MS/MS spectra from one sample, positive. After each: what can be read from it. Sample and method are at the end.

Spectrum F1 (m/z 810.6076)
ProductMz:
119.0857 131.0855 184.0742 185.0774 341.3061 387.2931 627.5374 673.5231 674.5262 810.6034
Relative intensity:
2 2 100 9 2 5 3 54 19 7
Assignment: PC 38:4, C46H84NO8P, [M+H]+; phosphatidylcholine by its class-specific fragments. Eluted at 627 s.
Peak formulas, by exact mass: m/z 810.6034 C46H85NO8P+ precursor; m/z 387.2931 C25H39O3+; m/z 184.0742 C5H15NO4P+

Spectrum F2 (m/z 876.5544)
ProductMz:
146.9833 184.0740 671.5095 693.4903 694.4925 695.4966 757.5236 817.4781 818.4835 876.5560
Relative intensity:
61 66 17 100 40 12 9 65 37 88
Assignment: C50H80NNaO8P+; most likely C50H80NO8P as [M+Na]+. No structure assigned. Eluted at 676 s.
Peak formulas, by exact mass: m/z 876.5560 C50H80NNaO8P+ precursor; m/z 818.4835 C46H70NNaO8P+ (C4H10 lost); m/z 817.4781 C47H71NaO8P+ (C3H9N lost)

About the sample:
Source given for the study: food metagenome
Mass spectrometer: maXis
Setting: food
Method: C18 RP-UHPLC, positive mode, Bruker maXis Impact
Extract: ethanol
Material: utaka (fish)
Food type: Fish_NS_as_to_type_raw
Data set: GFOP - Food subset - Ion Identity Networking
Accession: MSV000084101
